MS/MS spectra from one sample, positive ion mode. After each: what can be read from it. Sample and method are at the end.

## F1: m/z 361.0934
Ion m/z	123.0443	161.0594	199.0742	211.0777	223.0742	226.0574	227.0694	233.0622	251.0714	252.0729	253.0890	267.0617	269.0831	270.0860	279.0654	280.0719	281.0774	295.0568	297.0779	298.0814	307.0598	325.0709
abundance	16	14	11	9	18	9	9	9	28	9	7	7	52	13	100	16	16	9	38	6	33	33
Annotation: C18H17O8+; most likely C18H16O8 as [M+H]+. No structure assigned. Confidence 0.98. Eluted at 0.8 min.
Assigned peaks: 123.0443 = C7H7O2+ | 161.0594 = C10H9O2+ | 251.0714 = C16H11O3+ | 269.0831 = C16H13O4+ loss of C2H4O4 | 279.0654 = C17H11O4+ loss of CH6O4 | 297.0779 = C17H13O5+ loss of CH2O2 + H2O | 307.0598 = C18H11O5+ loss of 3 H2O | 325.0709 = C18H13O6+ loss of 2 H2O

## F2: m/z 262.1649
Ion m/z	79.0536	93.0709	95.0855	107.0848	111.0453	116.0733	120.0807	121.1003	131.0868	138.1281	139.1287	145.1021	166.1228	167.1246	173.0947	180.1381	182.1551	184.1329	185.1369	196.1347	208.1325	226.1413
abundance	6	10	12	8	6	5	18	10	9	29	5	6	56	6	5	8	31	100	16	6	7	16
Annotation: C12H24NO5+; most likely C12H23NO5 as [M+H]+. No structure assigned. Confidence 0.97. Eluted at 2.6 min.
Assigned peaks: 79.0536 = C6H7+ | 93.0709 = C7H9+ | 95.0855 = C7H11+ | 111.0453 = C6H7O2+ | 120.0807 = C8H10N+ | 131.0868 = C10H11+ | 138.1281 = C9H16N+ | 145.1021 = C11H13+ | 166.1228 = C10H16NO+ loss of C2H8O4 | 180.1381 = C11H18NO+ loss of CH6O4 | 182.1551 = C11H20NO+ loss of CH4O4 | 184.1329 = C10H18NO2+ loss of C2H6O3 | 196.1347 = C11H18NO2+ loss of CH6O3

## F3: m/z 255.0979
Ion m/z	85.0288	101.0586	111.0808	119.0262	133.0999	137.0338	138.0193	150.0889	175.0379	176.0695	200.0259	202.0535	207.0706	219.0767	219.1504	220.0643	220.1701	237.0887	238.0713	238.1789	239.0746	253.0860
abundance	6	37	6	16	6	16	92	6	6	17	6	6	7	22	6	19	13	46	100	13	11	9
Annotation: Composition C11H15N2O5+; not identified further. Confidence 1.00. Eluted at 2.6 min.
Assigned peaks: 85.0288 = C4H5O2+ | 111.0808 = C7H11O+ | 138.0193 = C6H4NO3+ | 219.0767 = C11H11N2O3+ loss of 2 H2O | 237.0887 = C11H13N2O4+ loss of H2O | 238.0713 = C11H12NO5+ loss of NH3

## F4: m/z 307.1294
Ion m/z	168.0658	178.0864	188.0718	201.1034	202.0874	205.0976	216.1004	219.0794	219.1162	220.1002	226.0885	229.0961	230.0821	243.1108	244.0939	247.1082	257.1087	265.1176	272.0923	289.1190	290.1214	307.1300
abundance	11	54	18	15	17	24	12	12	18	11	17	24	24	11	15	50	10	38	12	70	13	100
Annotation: Composition C15H19N2O5+; not identified further. Confidence 0.98. Eluted at 3.1 min.
Assigned peaks: 168.0658 = C8H10NO3+ | 178.0864 = C10H12NO2+ | 188.0718 = C11H10NO2+ | 201.1034 = C12H13N2O+ | 202.0874 = C12H12NO2+ | 205.0976 = C11H13N2O2+ | 229.0961 = C10H15NO5+• | 230.0821 = C13H12NO3+ loss of C2H7NO2 | 243.1108 = C11H17NO5+• | 247.1082 = C13H15N2O3+ loss of C2H4O2 | 272.0923 = C15H14NO4+ loss of H2O + NH3 | 289.1190 = C15H17N2O4+ loss of H2O | 307.1300 = C15H19N2O5+ (precursor)

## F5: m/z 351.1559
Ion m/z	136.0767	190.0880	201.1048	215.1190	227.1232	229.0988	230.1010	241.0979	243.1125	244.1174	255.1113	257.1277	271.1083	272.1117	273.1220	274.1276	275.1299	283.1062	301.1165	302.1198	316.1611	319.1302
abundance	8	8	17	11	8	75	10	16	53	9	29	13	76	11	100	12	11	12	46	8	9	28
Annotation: C17H23N2O6+; most likely C17H22N2O6 as [M+H]+. No structure assigned. Confidence 0.92. Eluted at 3.2 min.
Assigned peaks: 136.0767 = C8H10NO+ | 190.0880 = C11H12NO2+ | 215.1190 = C13H15N2O+ | 229.0988 = C13H13N2O2+ | 241.0979 = C14H13N2O2+ | 243.1125 = C14H15N2O2+ | 255.1113 = C12H17NO5+• | 257.1277 = C12H19NO5+• | 271.1083 = C15H15N2O3+ loss of C2H8O3 | 273.1220 = C12H19NO6+• | 275.1299 = C16H19O4+ loss of CH4N2O2 | 283.1062 = C13H17NO6+• | 319.1302 = C16H19N2O5+ loss of CH4O

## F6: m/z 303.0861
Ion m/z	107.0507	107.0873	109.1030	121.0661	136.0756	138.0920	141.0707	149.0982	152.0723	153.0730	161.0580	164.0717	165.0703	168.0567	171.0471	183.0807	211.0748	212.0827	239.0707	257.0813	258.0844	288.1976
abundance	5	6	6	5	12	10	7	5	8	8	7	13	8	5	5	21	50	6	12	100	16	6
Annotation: Composition C16H15O6+; not identified further. Confidence 0.92. Eluted at 3.4 min.
Assigned peaks: 121.0661 = C8H9O+ | 141.0707 = C11H9+ | 165.0703 = C13H9+ | 183.0807 = C13H11O+ | 239.0707 = C15H11O3+ loss of CH2O2 + H2O | 257.0813 = C15H13O4+ loss of CH2O2

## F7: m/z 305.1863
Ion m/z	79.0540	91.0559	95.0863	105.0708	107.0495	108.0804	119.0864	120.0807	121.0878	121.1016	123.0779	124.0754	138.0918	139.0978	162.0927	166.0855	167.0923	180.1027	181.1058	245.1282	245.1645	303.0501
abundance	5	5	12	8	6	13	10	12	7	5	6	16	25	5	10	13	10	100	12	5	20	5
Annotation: Composition C17H25N2O3+; not identified further. Confidence 0.98. Eluted at 3.8 min.
Assigned peaks: 79.0540 = C6H7+ | 95.0863 = C7H11+ | 105.0708 = C8H9+ | 107.0495 = C7H7O+ | 108.0804 = C7H10N+ | 119.0864 = C9H11+ | 120.0807 = C8H10N+ | 121.1016 = C9H13+ | 123.0779 = C3H11N2O3+ | 124.0754 = C7H10NO+ | 138.0918 = C8H12NO+ | 162.0927 = C10H12NO+ | 180.1027 = C10H14NO2+ | 245.1282 = C14H17N2O2+ loss of C3H8O | 245.1645 = C15H21N2O+ loss of C2H4O2

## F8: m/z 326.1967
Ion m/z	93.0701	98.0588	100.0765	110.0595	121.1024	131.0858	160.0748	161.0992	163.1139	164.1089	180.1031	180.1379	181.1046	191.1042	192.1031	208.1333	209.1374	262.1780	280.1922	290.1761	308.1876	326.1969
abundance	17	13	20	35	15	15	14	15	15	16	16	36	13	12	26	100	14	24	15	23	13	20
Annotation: Composition C17H28NO5+; not identified further. Confidence 0.99. Eluted at 3.8 min.
Assigned peaks: 93.0701 = C7H9+ | 100.0765 = C5H10NO+ | 110.0595 = C6H8NO+ | 121.1024 = C9H13+ | 131.0858 = C10H11+ | 180.1031 = C10H14NO2+ | 192.1031 = C11H14NO2+ | 208.1333 = C12H18NO2+ | 280.1922 = C16H26NO3+ loss of CH2O2 | 290.1761 = C17H24NO3+ loss of 2 H2O | 308.1876 = C17H26NO4+ loss of H2O | 326.1969 = C17H28NO5+ (precursor)

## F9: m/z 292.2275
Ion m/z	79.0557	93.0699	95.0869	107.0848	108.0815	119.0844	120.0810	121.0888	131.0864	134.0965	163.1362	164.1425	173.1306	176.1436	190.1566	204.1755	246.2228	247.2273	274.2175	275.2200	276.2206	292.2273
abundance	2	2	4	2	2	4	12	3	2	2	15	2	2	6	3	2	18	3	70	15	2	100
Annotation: C18H30NO2+; most likely C18H29NO2 as [M+H]+. No structure assigned. Confidence 0.96. Eluted at 4.3 min.
Assigned peaks: 120.0810 = C8H10N+ | 163.1362 = C11H17N+• | 176.1436 = C12H18N+ | 246.2228 = C17H28N+ loss of CH2O2 | 274.2175 = C18H28NO+ loss of H2O | 292.2273 = C18H30NO2+ (precursor)

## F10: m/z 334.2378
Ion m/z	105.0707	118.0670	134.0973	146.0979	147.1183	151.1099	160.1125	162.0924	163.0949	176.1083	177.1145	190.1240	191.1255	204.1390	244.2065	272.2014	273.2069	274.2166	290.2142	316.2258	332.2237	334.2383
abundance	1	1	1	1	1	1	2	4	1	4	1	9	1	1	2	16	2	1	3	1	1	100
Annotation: Composition C20H32NO3+; not identified further. Confidence 1.00. Eluted at 4.3 min.
Assigned peaks: 105.0707 = C8H9+ | 134.0973 = C9H12N+ | 146.0979 = C10H12N+ | 147.1183 = C11H15+ | 160.1125 = C11H14N+ | 162.0924 = C10H12NO+ | 176.1083 = C11H14NO+ | 190.1240 = C12H16NO+ | 204.1390 = C13H18NO+ | 244.2065 = C17H26N+ loss of C3H6O3 | 272.2014 = C18H26NO+ loss of C2H6O2 | 274.2166 = C18H28NO+ loss of C2H4O2 | 290.2142 = C18H28NO2+ loss of C2H4O | 334.2383 = C20H32NO3+ (precursor)

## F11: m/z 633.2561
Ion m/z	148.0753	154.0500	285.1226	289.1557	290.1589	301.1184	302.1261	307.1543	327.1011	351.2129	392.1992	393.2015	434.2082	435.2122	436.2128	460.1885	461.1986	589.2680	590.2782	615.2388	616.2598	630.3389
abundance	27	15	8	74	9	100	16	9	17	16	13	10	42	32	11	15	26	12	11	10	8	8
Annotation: C33H37N4O9+; most likely C33H36N4O9 as [M+H]+. No structure assigned. Likely class: Tetrapyrroles and derivatives. Confidence 0.91. Eluted at 4.5 min.
Assigned peaks: 154.0500 = C7H8NO3+ | 289.1557 = C16H21N2O3+ | 301.1184 = C16H17N2O4+ | 302.1261 = C13H20NO7+ | 307.1543 = C17H23O5+ | 327.1011 = C20H13N3O2+• | 392.1992 = C23H26N3O3+ | 434.2082 = C25H28N3O4+ | 460.1885 = C26H26N3O5+ | 461.1986 = C28H29O6+ | 589.2680 = C32H37N4O7+ loss of CO2

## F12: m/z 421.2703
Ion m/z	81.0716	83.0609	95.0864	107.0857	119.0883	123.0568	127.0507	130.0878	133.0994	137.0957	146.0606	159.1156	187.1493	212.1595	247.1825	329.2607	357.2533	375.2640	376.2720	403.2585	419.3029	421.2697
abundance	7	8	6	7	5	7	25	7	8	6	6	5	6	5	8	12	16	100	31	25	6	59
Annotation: Composition C23H37N2O5+; not identified further. Confidence 0.92. Eluted at 5.0 min.
Assigned peaks: 83.0609 = C4H7N2+ | 95.0864 = C7H11+ | 107.0857 = C8H11+ | 123.0568 = C6H7N2O+ | 127.0507 = C5H7N2O2+ | 137.0957 = C9H13O+ | 146.0606 = C9H8NO+ | 187.1493 = C14H19+ | 247.1825 = C15H23N2O+ | 329.2607 = C21H33N2O+ loss of C2H4O4 | 357.2533 = C22H33N2O2+ loss of CH2O2 + H2O | 375.2640 = C22H35N2O3+ loss of CH2O2 | 376.2720 = C22H36N2O3+• | 421.2697 = C23H37N2O5+ (precursor)

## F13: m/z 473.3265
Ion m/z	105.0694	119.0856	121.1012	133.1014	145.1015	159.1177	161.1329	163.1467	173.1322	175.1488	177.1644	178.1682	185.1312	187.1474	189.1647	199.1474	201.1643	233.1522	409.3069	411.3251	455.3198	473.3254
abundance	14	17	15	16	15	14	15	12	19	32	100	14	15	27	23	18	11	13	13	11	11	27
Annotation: Composition C29H45O5+; not identified further. Confidence 0.95. Eluted at 5.0 min.
Assigned peaks: 105.0694 = C8H9+ | 119.0856 = C9H11+ | 121.1012 = C9H13+ | 133.1014 = C10H13+ | 145.1015 = C11H13+ | 159.1177 = C12H15+ | 161.1329 = C12H17+ | 173.1322 = C13H17+ | 175.1488 = C13H19+ | 177.1644 = C13H21+ | 189.1647 = C14H21+ | 201.1643 = C15H21+ | 455.3198 = C29H43O4+ loss of H2O | 473.3254 = C29H45O5+ (precursor)

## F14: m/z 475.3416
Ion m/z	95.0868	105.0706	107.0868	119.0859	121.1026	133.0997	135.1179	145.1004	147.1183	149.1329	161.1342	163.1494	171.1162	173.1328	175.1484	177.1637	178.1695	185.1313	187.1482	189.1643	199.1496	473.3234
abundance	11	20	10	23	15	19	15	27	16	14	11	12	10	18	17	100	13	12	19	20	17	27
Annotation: C29H47O5+; most likely C29H46O5 as [M+H]+. No structure assigned. Confidence 0.91. Eluted at 5.1 min.
Assigned peaks: 95.0868 = C7H11+ | 105.0706 = C8H9+ | 107.0868 = C8H11+ | 119.0859 = C9H11+ | 121.1026 = C9H13+ | 135.1179 = C10H15+ | 147.1183 = C11H15+ | 149.1329 = C11H17+ | 163.1494 = C12H19+ | 173.1328 = C13H17+ | 175.1484 = C13H19+ | 177.1637 = C13H21+ | 187.1482 = C14H19+ | 189.1643 = C14H21+ | 199.1496 = C15H19+

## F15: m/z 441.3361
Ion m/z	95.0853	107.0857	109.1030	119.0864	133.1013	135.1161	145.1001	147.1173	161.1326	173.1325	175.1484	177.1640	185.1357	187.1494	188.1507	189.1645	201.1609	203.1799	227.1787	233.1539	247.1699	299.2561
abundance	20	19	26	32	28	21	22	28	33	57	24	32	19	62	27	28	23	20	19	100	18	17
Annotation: Composition C29H45O3+; not identified further. Confidence 1.00. Eluted at 6.1 min.
Assigned peaks: 95.0853 = C7H11+ | 107.0857 = C8H11+ | 119.0864 = C9H11+ | 133.1013 = C10H13+ | 147.1173 = C11H15+ | 161.1326 = C12H17+ | 173.1325 = C13H17+ | 175.1484 = C13H19+ | 177.1640 = C13H21+ | 187.1494 = C14H19+ | 189.1645 = C14H21+ | 203.1799 = C15H23+ | 233.1539 = C15H21O2+ | 247.1699 = C16H23O2+

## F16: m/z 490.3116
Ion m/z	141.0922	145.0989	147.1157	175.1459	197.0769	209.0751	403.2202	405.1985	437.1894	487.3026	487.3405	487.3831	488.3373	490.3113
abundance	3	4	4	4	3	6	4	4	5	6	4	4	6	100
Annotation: No confident match or formula. Eluted at 6.8 min.

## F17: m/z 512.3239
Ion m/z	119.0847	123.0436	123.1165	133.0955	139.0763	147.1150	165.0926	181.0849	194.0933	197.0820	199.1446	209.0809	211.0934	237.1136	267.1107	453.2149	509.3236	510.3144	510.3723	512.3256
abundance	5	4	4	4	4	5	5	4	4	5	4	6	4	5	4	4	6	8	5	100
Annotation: Not annotated. Eluted at 6.9 min.

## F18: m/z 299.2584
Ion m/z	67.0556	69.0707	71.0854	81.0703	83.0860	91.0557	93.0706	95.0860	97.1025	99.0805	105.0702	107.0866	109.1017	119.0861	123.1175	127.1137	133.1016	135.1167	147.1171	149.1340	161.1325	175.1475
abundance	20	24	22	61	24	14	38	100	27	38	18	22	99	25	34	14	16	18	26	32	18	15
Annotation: Level 3: related to FA 18:2;O, with +H2 (+2.0157 Da). Ion C18H35O3+, neutral C18H34O3. Probably two more hydrogens (a reduced form); the site is not known. The link is tentative. Eluted at 7.2 min.
Assigned peaks: 69.0707 = C5H9+ | 71.0854 = C5H11+ | 81.0703 = C6H9+ | 83.0860 = C6H11+ | 93.0706 = C7H9+ | 95.0860 = C7H11+ | 97.1025 = C7H13+ | 99.0805 = C6H11O+ | 105.0702 = C8H9+ | 107.0866 = C8H11+ | 109.1017 = C8H13+ | 119.0861 = C9H11+ | 123.1175 = C9H15+ | 133.1016 = C10H13+ | 135.1167 = C10H15+ | 147.1171 = C11H15+ | 149.1340 = C11H17+ | 161.1325 = C12H17+

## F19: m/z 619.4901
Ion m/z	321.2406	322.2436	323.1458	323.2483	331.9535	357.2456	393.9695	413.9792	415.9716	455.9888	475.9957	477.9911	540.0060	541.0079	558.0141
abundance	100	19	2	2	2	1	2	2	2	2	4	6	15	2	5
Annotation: Composition C36H68NaO6+; not identified further. Confidence 0.90. Eluted at 7.2 min.
Assigned peaks: 321.2406 = C18H34NaO3+

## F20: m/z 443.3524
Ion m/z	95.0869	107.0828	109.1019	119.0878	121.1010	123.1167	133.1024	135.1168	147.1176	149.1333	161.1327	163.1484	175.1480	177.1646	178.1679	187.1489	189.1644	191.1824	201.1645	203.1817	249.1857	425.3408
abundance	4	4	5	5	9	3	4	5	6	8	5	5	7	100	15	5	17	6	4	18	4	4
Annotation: Composition C29H47O3+; not identified further. Likely class: Prenol lipids. Confidence 1.00. Eluted at 7.4 min.
Assigned peaks: 109.1019 = C8H13+ | 121.1010 = C9H13+ | 135.1168 = C10H15+ | 147.1176 = C11H15+ | 149.1333 = C11H17+ | 161.1327 = C12H17+ | 163.1484 = C12H19+ | 175.1480 = C13H19+ | 177.1646 = C13H21+ | 187.1489 = C14H19+ | 189.1644 = C14H21+ | 201.1645 = C15H21+ | 249.1857 = C16H25O2+

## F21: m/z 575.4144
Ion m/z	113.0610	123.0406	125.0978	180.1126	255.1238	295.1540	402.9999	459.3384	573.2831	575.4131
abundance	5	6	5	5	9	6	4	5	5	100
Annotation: Unknown. Eluted at 7.5 min.

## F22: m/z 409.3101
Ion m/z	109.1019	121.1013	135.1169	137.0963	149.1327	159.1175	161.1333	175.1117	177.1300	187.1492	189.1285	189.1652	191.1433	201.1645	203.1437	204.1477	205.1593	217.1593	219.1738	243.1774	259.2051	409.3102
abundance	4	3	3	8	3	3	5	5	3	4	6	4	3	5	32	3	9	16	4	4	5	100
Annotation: C28H41O2+; most likely C28H40O2 as [M+H]+. No structure assigned. Confidence 0.95. Eluted at 7.7 min.
Structure candidates for C28H40O2 [M+H]+, most likely first: CC1CC(=O)CC2(C)C1CCC1(C)C2CC=C2C3=C(CCC(C)(C)C3=O)CCC21C 25% | CC1(C)CC(=O)C2=C(C1)C1=CCC3C(C)(CCC4C(C)(C)C(=O)CCC43C)C1CC2 13% | other 62%
Assigned peaks: 109.1019 = C8H13+ | 121.1013 = C9H13+ | 135.1169 = C10H15+ | 137.0963 = C9H13O+ | 149.1327 = C11H17+ | 159.1175 = C12H15+ | 161.1333 = C12H17+ | 175.1117 = C12H15O+ | 187.1492 = C14H19+ | 189.1285 = C13H17O+ | 189.1652 = C14H21+ | 191.1433 = C13H19O+ | 201.1645 = C15H21+ | 203.1437 = C14H19O+ | 205.1593 = C14H21O+ | 217.1593 = C15H21O+ | 409.3102 = C28H41O2+ (precursor)

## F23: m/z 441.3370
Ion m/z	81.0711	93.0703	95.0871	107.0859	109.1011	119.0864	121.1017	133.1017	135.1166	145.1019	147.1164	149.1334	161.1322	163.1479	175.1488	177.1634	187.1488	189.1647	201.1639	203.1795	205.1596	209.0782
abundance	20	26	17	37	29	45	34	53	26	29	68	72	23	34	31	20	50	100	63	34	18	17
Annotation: Composition C29H45O3+; not identified further. Confidence 1.00. Eluted at 7.7 min.
Assigned peaks: 81.0711 = C6H9+ | 93.0703 = C7H9+ | 107.0859 = C8H11+ | 109.1011 = C8H13+ | 119.0864 = C9H11+ | 121.1017 = C9H13+ | 133.1017 = C10H13+ | 135.1166 = C10H15+ | 145.1019 = C11H13+ | 147.1164 = C11H15+ | 149.1334 = C11H17+ | 161.1322 = C12H17+ | 163.1479 = C12H19+ | 175.1488 = C13H19+ | 187.1488 = C14H19+ | 189.1647 = C14H21+ | 201.1639 = C15H21+ | 203.1795 = C15H23+ | 205.1596 = C14H21O+

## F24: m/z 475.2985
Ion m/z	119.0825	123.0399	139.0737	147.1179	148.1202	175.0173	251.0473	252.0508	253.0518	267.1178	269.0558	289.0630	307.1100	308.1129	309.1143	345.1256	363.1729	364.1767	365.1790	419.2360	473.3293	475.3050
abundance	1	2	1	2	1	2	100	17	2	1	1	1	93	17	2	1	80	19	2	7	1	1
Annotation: C28H44O4P+; most likely C28H43O4P as [M+H]+. No structure assigned. Likely class: Organic phosphoric acids and derivatives. Confidence 0.90. Eluted at 8.0 min.
Structure candidates for C28H43O4P [M+H]+, most likely first: bis(2,4-ditert-butylphenyl) hydrogen phosphate, CC(C)(C)c1ccc(OP(=O)(O)Oc2ccc(C(C)(C)C)cc2C(C)(C)C)c(C(C)(C)C)c1 30% | bis(2,6-ditert-butylphenyl) hydrogen phosphate, CC(C)(C)c1cccc(C(C)(C)C)c1OP(=O)(O)Oc1c(C(C)(C)C)cccc1C(C)(C)C 7% | CC(C)(C)CC(C)(C)c1ccc(OP(=O)(O)Oc2ccc(C(C)(C)CC(C)(C)C)cc2)cc1 4% | bis(3,5-ditert-butylphenyl) hydrogen phosphate, CC(C)(C)c1cc(OP(=O)(O)Oc2cc(C(C)(C)C)cc(C(C)(C)C)c2)cc(C(C)(C)C)c1 3% | other 56%
Assigned peaks: 251.0473 = C12H12O4P+ | 307.1100 = C16H20O4P+ | 363.1729 = C20H28O4P+ | 419.2360 = C24H36O4P+ loss of C4H8

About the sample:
Sample origin: Ceratotherium simum simum
Acquired on: maXis
Preparation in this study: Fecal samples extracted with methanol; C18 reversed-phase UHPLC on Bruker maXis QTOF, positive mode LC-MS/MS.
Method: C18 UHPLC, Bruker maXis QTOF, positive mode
Material: feces
Extract: methanol
Study: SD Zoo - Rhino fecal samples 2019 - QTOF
Tags: rhino, transition, fecal metabolome
